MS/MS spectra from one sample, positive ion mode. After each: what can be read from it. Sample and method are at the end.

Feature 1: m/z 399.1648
68.9904:2 106.0652:100[C7H8N+] 107.0685:3 118.0652:3 131.0339:2 163.0867:11[C9H11N2O+] 164.0712:18[C9H10NO2+] 191.0815:4[C10H11N2O2+] 192.0654:23[C10H10NO3+] 193.0685:3 209.0926:32[C10H13N2O3+ (C10H10N2O2 lost)] 222.0917:9[C15H12NO+ (C5H11N3O4 lost)] 279.1125:9[C17H15N2O2+ (C3H8N2O3 lost)] 308.6830:3 375.6567:2
-> Ion C20H23N4O5+, likely [M+H]+ of C20H22N4O5; structure open. Retention 3.3 min.
Structure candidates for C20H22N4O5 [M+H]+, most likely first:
  NC(C(=O)NCC(=O)NC(C(=O)NCC(=O)O)c1ccccc1)c1ccccc1 (in silico) 0.13
  none of these 0.87

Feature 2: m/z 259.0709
63.0238:5[C5H3+ (C8H8N2O4 lost)] 91.0542:41[C7H7+ (C6H4N2O4 lost)] 118.0657:6[C8H8N+ (C5H3NO4 lost)] 130.0651:9[C9H8N+ (C4H3NO4 lost)] 142.9961:7 146.0603:23[C9H8NO+ (C4H3NO3 lost)] 158.0600:10[C10H8NO+ (C3H3NO3 lost)] 180.8875:7 184.9532:6 185.0715:24[C11H9N2O+ (C2H2O3 lost)] 197.8911:23 203.0812:6[C11H11N2O2+ (C2O2 lost)] 213.0668:21[C12H9N2O2+ (CH2O2 lost)] 215.9020:10 259.0714:100[C13H11N2O4+ (precursor)]
-> Ion C13H11N2O4+, likely [M+H]+ of C13H10N2O4; structure open. Retention 3.4 min.

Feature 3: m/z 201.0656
55.9851:2 56.9652:2 70.8798:2 72.9371:2 84.9598:3 91.0546:8[C7H7+ (C4H2N2O2 lost)] 114.0379:3 118.0651:81[C8H8N+ (C3HNO2 lost)] 118.9431:2 130.0656:5[C9H8N+ (C2HNO2 lost)] 145.0761:100[C9H9N2+ (C2O2 lost)] 146.0601:28[C9H8NO+ (C2HNO lost)] 157.0762:12[C10H9N2+ (CO2 lost)] 160.0429:8 173.0713:27[C10H9N2O+ (CO lost)] 197.0079:2 201.0660:79[C11H9N2O2+ (precursor)]
-> Composition C11H9N2O2+; not identified further. Retention 3.4 min.

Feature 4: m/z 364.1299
118.0653:35[C8H8N+] 146.0604:8[C9H8NO+] 164.0709:100[C9H10NO2+] 192.0657:21[C10H10NO3+ (C10H8N2O lost)] 206.0967:7[C15H12N+ (C5H6N2O4 lost)] 231.0766:7[C12H11N2O3+ (C8H7NO lost)] 261.1029:17[C17H13N2O+ (C3H5NO3 lost)] 336.2916:5 364.1302:30[C20H18N3O4+ (precursor)]
-> Composition C20H18N3O4+; not identified further. Retention 3.7 min.

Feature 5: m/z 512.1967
55.9546:1 94.9402:1 106.0653:100[C7H8N+] 114.0375:3 128.0529:4 143.0644:4[C6H11N2S+] 145.0793:4 147.0921:3 151.0864:3 160.0433:16[C6H10NO2S+] 163.0868:2 189.0696:58 203.0819:3 259.2490:2 305.0945:7 308.1426:2 315.8060:2 322.1222:7 366.6577:2
-> Ion C25H30N5O5S+, likely [M+H]+ of C25H29N5O5S; structure open. Retention 3.7 min.

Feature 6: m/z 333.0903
75.0267:27[C3H7S+] 87.0265:71[C4H7S+] 91.0543:33[C7H7+] 114.0371:8[C5H8NS+] 115.0217:21[C5H7OS+] 116.0707:6[C5H10NO2+] 118.0653:18[C8H8N+] 130.0652:10[C9H8N+] 133.0324:10[C5H9O2S+] 145.0765:20[C9H9N2+ (C7H8O4S lost)] 146.0602:57[C9H8NO+ (C7H9NO3S lost)] 158.0603:17[C10H8NO+ (C6H9NO3S lost)] 160.0426:7[C6H10NO2S+ (C10H7NO2 lost)] 173.0711:100[C10H9N2O+ (C6H8O3S lost)] 175.0862:6[C10H11N2O+ (C6H6O3S lost)] 185.0710:27[C11H9N2O+ (C5H8O3S lost)] 201.0661:88[C11H9N2O2+ (C5H8O2S lost)] 213.0659:53[C12H9N2O2+ (C4H8O2S lost)] 241.0606:25[C13H9N2O3+ (C3H8OS lost)] 259.0713:61[C13H11N2O4+ (C3H6S lost)] 287.0858:10[C15H15N2O2S+ (CH2O2 lost)] 333.0927:33[C16H17N2O4S+ (precursor)]
-> Ion formula probably C16H17N2O4S+. Retention 3.8 min.

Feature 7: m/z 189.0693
57.9886:2 69.0452:31[C3H5N2+ (C4H8O2S lost)] 74.0064:8[C2H4NS+ (C5H9NO2 lost)] 74.0126:2 87.0265:3[C4H7S+ (C3H6N2O2 lost)] 89.0171:6[C2H5N2S+ (C5H8O2 lost)] 114.0373:23[C5H8NS+ (C2H5NO2 lost)] 133.0309:3 143.0641:30[C6H11N2S+ (CH2O2 lost)] 160.0429:26[C6H10NO2S+ (CH3N lost)] 184.9563:3 189.0694:100[C7H13N2O2S+ (precursor)]
-> Ion C7H13N2O2S+, likely [M+H]+ of C7H12N2O2S; structure open. Class: Carboxylic acids and derivatives. Retention 3.8 min.

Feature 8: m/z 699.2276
75.0265:3 87.0265:3 106.0653:100[C7H8N+] 107.0688:3 114.0375:3 118.0655:3 146.0606:10[C9H8NO+] 160.0430:17[C6H10NO2S+] 163.0869:7[C9H11N2O+] 173.0715:16[C10H9N2O+] 174.0560:7[C10H8NO2+] 191.0818:10[C10H11N2O2+] 201.0660:17 208.1085:9[C10H14N3O2+] 213.0658:7 241.0608:6 245.1077:2 259.0717:17 287.0848:6 289.1009:3 333.0909:44 334.0949:3
-> Composition C32H39N6O8S2+; not identified further. Class: Peptidomimetics. Retention 4.0 min.

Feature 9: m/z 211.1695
55.0547:35[C4H7+ (C9H16O2 lost)] 67.0547:49[C5H7+ (C8H16O2 lost)] 69.0702:15[C5H9+ (C8H14O2 lost)] 81.0703:50[C6H9+ (C7H14O2 lost)] 83.0858:29[C6H11+ (C7H12O2 lost)] 91.0543:8[C7H7+ (C6H16O2 lost)] 93.0697:13[C7H9+ (C6H14O2 lost)] 95.0856:100[C7H11+ (C6H12O2 lost)] 97.0649:12[C6H9O+ (C7H14O lost)] 97.1011:28[C7H13+ (C6H10O2 lost)] 107.0862:7[C8H11+ (C5H12O2 lost)] 109.1016:56[C8H13+ (C5H10O2 lost)] 111.0809:8[C7H11O+ (C6H12O lost)] 119.0855:16 123.0802:7[C8H11O+ (C5H12O lost)] 125.9048:6 133.1014:29[C10H13+ (C3H10O2 lost)] 147.1172:8[C11H15+ (C2H8O2 lost)] 175.1483:33[C13H19+ (2 H2O lost)] 193.1579:16[C13H21O+ (H2O lost)] 205.9335:9 211.1681:12[C13H23O2+ (precursor)]
-> Composition C13H23O2+; not identified further. Retention 4.6 min.

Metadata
Source: Mus musculus
Instrument: Q Exactive
Sample: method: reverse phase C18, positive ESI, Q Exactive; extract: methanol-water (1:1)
Study: ABX 3D Mouse Plates 1-16
Repository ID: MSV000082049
